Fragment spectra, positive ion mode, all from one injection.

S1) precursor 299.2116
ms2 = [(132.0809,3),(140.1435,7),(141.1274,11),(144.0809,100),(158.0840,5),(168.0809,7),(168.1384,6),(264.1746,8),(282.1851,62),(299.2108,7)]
C19H27N2O+; most likely C19H26N2O as [M+H]+. No structure assigned. Retention time: 7.9 min.
Peak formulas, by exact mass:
  299.2108: precursor
  282.1851: C19H24NO+ loss of NH3
  264.1746: C19H22N+ loss of H2O + NH3
  168.1384: C10H18NO+
  168.0809: C12H10N+
  144.0809: C10H10N+
  141.1274: C9H17O+
  140.1435: C9H18N+

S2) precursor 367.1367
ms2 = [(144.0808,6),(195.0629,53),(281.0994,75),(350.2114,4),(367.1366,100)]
The ion is C16H24NaO8+. Retention time: 8.3 min.
Peak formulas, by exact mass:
  367.1366: precursor
  281.0994: C12H18NaO6+ loss of C4H6O2
  195.0629: C8H12NaO4+

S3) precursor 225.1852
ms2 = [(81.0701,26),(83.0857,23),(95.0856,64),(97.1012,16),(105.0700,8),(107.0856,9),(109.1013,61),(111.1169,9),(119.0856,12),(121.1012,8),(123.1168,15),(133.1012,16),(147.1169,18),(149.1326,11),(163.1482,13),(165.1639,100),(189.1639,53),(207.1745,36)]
The ion is C14H25O2+. Retention time: 8.3 min.
Peak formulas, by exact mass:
  207.1745: C14H23O+ loss of H2O
  189.1639: C14H21+ loss of 2 H2O
  165.1639: C12H21+ loss of C2H4O2
  163.1482: C12H19+ loss of C2H6O2
  149.1326: C11H17+ loss of C3H8O2
  147.1169: C11H15+ loss of C3H10O2
  123.1168: C9H15+
  121.1012: C9H13+
  119.0856: C9H11+
  111.1169: C8H15+
  109.1013: C8H13+
  107.0856: C8H11+
  105.0700: C8H9+
  97.1012: C7H13+
  95.0856: C7H11+
  83.0857: C6H11+
  81.0701: C6H9+

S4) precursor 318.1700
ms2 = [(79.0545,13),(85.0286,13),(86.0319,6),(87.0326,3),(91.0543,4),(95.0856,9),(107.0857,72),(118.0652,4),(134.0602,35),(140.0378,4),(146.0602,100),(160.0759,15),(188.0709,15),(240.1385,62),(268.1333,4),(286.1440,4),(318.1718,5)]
The ion is C18H24NO4+. Retention time: 8.0 min.
Peak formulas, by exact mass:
  318.1718: precursor
  286.1440: C17H20NO3+ loss of CH4O
  240.1385: C16H18NO+ loss of C2H6O3
  188.0709: C11H10NO2+
  160.0759: C10H10NO+
  146.0602: C9H8NO+
  134.0602: C8H8NO+
  107.0857: C8H11+
  95.0856: C7H11+
  85.0286: C4H5O2+
  79.0545: C6H7+

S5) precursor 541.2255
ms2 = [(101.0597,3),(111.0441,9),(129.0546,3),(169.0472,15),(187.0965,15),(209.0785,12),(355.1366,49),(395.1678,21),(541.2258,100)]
C24H38NaO12+; most likely C24H38O12 as [M+Na]+. No structure assigned. Likely class: Carboxylic acids and derivatives. Retention time: 8.2 min.
Peak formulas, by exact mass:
  541.2258: precursor
  395.1678: C18H28NaO8+
  355.1366: C15H24NaO8+
  209.0785: C9H14NaO4+
  187.0965: C9H15O4+
  169.0472: C6H10NaO4+
  129.0546: C6H9O3+
  111.0441: C6H7O2+
  101.0597: C5H9O2+

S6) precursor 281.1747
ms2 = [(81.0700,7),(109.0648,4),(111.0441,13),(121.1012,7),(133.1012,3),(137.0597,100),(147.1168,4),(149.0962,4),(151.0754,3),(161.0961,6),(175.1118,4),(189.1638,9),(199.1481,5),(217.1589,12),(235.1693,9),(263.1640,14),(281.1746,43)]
The ion is C16H25O4+. Retention time: 8.1 min.
Peak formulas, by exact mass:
  281.1746: precursor
  263.1640: C16H23O3+ loss of H2O
  235.1693: C15H23O2+ loss of CH2O2
  217.1589: C15H21O+ loss of CH2O2 + H2O
  199.1481: C15H19+ loss of CH6O4
  189.1638: C14H21+ loss of C2H4O4
  175.1118: C12H15O+
  161.0961: C11H13O+
  137.0597: C8H9O2+
  121.1012: C9H13+
  111.0441: C6H7O2+
  81.0700: C6H9+

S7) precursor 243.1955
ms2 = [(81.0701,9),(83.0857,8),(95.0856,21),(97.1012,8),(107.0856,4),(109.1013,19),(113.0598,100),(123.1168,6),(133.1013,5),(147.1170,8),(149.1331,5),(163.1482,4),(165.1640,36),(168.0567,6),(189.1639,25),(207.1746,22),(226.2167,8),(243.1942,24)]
The ion is C14H27O3+. Retention time: 8.3 min.
Peak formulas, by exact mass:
  243.1942: precursor
  207.1746: C14H23O+ loss of 2 H2O
  189.1639: C14H21+ loss of 3 H2O
  165.1640: C12H21+ loss of C2H6O3
  163.1482: C12H19+ loss of C2H8O3
  149.1331: C11H17+ loss of C3H10O3
  147.1170: C11H15+ loss of C3H12O3
  133.1013: C10H13+
  123.1168: C9H15+
  113.0598: C6H9O2+
  109.1013: C8H13+
  107.0856: C8H11+
  97.1012: C7H13+
  95.0856: C7H11+
  83.0857: C6H11+
  81.0701: C6H9+

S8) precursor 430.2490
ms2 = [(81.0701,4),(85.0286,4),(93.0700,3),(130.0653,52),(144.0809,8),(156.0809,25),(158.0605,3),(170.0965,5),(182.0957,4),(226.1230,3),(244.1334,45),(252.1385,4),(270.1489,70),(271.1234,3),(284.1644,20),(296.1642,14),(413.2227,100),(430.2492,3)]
The ion is C27H32N3O2+. Retention time: 7.9 min.
Peak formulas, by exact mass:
  430.2492: precursor
  413.2227: C27H29N2O2+ loss of NH3
  296.1642: C19H22NO2+
  284.1644: C18H22NO2+
  270.1489: C17H20NO2+
  252.1385: C17H18NO+
  244.1334: C15H18NO2+
  170.0965: C12H12N+
  156.0809: C11H10N+
  144.0809: C10H10N+
  130.0653: C9H8N+

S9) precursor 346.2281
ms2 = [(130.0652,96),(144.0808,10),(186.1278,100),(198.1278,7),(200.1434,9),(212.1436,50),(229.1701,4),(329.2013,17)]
Ion formula probably C23H28N3+. Retention time: 7.8 min.
Peak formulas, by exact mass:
  329.2013: C23H25N2+ loss of NH3
  212.1436: C15H18N+
  200.1434: C14H18N+
  198.1278: C14H16N+
  186.1278: C13H16N+
  144.0808: C10H10N+
  130.0652: C9H8N+

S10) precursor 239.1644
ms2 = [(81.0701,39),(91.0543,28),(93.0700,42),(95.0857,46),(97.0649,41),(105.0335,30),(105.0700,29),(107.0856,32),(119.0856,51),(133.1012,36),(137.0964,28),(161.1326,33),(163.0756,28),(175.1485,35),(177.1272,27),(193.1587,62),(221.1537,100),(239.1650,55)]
Level 3: related to the [M+H-H2O]+ ion of 5-hydroxyculmorin, CC1(C)C(O)CCC2(C)C3C(O)CC2(C)C(O)C31, with +O -CH2 (+1.9793 Da). 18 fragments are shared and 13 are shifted. Ion formula C14H23O3+. The formula is firmer than the structure. Retention time: 8.0 min.
Peak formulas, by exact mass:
  239.1650: precursor
  221.1537: C14H21O2+ loss of H2O
  193.1587: C13H21O+ loss of CH2O2
  177.1272: C12H17O+ loss of C2H6O2
  175.1485: C13H19+ loss of CH2O2 + H2O
  161.1326: C12H17+ loss of C2H6O3
  137.0964: C9H13O+
  133.1012: C10H13+
  119.0856: C9H11+
  107.0856: C8H11+
  105.0700: C8H9+
  97.0649: C6H9O+
  95.0857: C7H11+
  93.0700: C7H9+
  91.0543: C7H7+
  81.0701: C6H9+

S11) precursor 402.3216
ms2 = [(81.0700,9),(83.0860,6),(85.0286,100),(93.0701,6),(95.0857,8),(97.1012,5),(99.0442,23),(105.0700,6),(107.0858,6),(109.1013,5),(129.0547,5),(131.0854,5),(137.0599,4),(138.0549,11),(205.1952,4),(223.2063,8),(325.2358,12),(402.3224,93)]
[M+H]+ of CAR 15:0;O, C22H43NO5 (rule-based lipid annotation). Retention time: 8.0 min.
Peak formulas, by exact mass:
  402.3224: precursor
  223.2063: C15H27O+
  205.1952: C15H25+
  138.0549: C7H8NO2+
  137.0599: C8H9O2+
  131.0854: C10H11+
  129.0547: C6H9O3+
  109.1013: C8H13+
  107.0858: C8H11+
  105.0700: C8H9+
  99.0442: C5H7O2+
  97.1012: C7H13+
  95.0857: C7H11+
  93.0701: C7H9+
  85.0286: C4H5O2+
  83.0860: C6H11+
  81.0700: C6H9+

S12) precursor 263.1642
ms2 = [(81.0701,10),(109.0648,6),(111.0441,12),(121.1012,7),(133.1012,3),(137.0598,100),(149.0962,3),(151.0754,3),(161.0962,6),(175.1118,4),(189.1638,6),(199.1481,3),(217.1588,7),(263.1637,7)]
The ion is C16H23O3+. Retention time: 8.1 min.
Peak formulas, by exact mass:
  263.1637: precursor
  217.1588: C15H21O+ loss of CH2O2
  189.1638: C14H21+ loss of C2H2O3
  161.0962: C11H13O+
  137.0598: C8H9O2+
  121.1012: C9H13+
  111.0441: C6H7O2+
  109.0648: C7H9O+
  81.0701: C6H9+

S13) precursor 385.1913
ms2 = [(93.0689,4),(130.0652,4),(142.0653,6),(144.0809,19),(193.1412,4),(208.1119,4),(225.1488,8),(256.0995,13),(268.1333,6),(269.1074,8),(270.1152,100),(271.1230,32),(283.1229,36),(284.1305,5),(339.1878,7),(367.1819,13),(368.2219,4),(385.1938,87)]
No annotation. Retention time: 7.8 min.

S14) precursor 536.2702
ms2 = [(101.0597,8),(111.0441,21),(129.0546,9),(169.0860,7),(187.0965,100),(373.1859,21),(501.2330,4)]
C24H42NO12+; most likely C24H38O12 as [M+NH4]+. No structure assigned. Likely class: Carboxylic acids and derivatives. Retention time: 8.2 min.
Peak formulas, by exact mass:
  501.2330: C24H37O11+ loss of H2O + NH3
  373.1859: C18H29O8+
  187.0965: C9H15O4+
  169.0860: C9H13O3+
  129.0546: C6H9O3+
  111.0441: C6H7O2+
  101.0597: C5H9O2+

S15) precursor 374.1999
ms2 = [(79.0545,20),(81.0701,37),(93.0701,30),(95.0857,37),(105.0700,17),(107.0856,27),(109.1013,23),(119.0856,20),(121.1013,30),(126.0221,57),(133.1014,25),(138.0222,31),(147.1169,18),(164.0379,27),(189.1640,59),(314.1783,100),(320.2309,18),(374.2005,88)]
Ion formula probably C18H32NO5S+. Retention time: 8.0 min.
Peak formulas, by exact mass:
  374.2005: precursor
  314.1783: C16H28NO3S+ loss of C2H4O2
  189.1640: C14H21+
  164.0379: C5H10NO3S+
  147.1169: C11H15+
  138.0222: C3H8NO3S+
  133.1014: C10H13+
  126.0221: C2H8NO3S+
  121.1013: C9H13+
  119.0856: C9H11+
  109.1013: C8H13+
  107.0856: C8H11+
  105.0700: C8H9+
  95.0857: C7H11+
  93.0701: C7H9+
  81.0701: C6H9+
  79.0545: C6H7+

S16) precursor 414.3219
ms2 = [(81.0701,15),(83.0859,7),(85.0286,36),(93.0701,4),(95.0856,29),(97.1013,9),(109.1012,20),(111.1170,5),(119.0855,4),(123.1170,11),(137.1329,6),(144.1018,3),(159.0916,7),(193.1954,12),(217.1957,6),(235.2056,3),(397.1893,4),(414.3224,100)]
acylcarnitine; CAR 16:1;O; C23H43NO5; [M+H]+. Retention time: 7.9 min.
Peak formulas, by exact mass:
  414.3224: precursor
  235.2056: C16H27O+
  217.1957: C16H25+
  193.1954: C14H25+
  144.1018: C7H14NO2+
  137.1329: C10H17+
  123.1170: C9H15+
  119.0855: C9H11+
  111.1170: C8H15+
  109.1012: C8H13+
  97.1013: C7H13+
  95.0856: C7H11+
  93.0701: C7H9+
  85.0286: C4H5O2+
  83.0859: C6H11+
  81.0701: C6H9+

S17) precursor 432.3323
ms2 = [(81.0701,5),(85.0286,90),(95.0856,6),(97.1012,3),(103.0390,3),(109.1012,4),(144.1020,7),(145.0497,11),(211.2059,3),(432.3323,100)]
Level 3: CAR 16:0;O2 | C23H45NO6 | [M+H]+. Retention time: 7.8 min.
Peak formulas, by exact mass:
  432.3323: precursor
  145.0497: C6H9O4+
  144.1020: C7H14NO2+
  109.1012: C8H13+
  95.0856: C7H11+
  85.0286: C4H5O2+
  81.0701: C6H9+

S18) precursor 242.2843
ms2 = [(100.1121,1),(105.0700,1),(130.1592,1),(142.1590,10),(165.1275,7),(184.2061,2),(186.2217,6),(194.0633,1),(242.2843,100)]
[M]+ of C16H36N: Tetrabutylammonium, CCCC[N+](CCCC)(CCCC)CCCC. Likely class: Organonitrogen compounds. Retention time: 7.9 min.
Peak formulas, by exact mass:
  242.2843: precursor
  186.2217: C12H28N+ loss of C4H8
  184.2061: C12H26N+ loss of C4H10
  142.1590: C9H20N+
  130.1592: C8H20N+
  100.1121: C6H14N+
Chance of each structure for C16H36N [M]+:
  Tetrabutylammonium, CCCC[N+](CCCC)(CCCC)CCCC: 0.92
  none of these: 0.08

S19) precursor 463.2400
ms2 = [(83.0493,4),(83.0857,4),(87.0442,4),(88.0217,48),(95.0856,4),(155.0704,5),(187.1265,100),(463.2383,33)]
Unassigned. Retention time: 7.9 min.

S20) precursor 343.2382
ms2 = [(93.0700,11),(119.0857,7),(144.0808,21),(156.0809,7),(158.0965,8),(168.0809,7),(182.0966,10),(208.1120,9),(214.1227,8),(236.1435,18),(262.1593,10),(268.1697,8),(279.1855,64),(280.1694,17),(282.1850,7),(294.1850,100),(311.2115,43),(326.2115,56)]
The ion is C21H31N2O2+. Retention time: 7.7 min.
Peak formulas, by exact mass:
  326.2115: C21H28NO2+ loss of NH3
  311.2115: C20H27N2O+ loss of CH4O
  294.1850: C20H24NO+ loss of CH7NO
  282.1850: C19H24NO+ loss of C2H7NO
  280.1694: C19H22NO+ loss of C2H9NO
  279.1855: C19H23N2+ loss of C2H8O2
  268.1697: C18H22NO+ loss of C3H9NO
  262.1593: C19H20N+ loss of C2H11NO2
  214.1227: C14H16NO+
  182.0966: C13H12N+
  168.0809: C12H10N+
  158.0965: C11H12N+
  156.0809: C11H10N+
  144.0808: C10H10N+
  119.0857: C9H11+
  93.0700: C7H9+

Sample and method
Source given for the study: environmental samples
Instrument: Q Exactive
Sample: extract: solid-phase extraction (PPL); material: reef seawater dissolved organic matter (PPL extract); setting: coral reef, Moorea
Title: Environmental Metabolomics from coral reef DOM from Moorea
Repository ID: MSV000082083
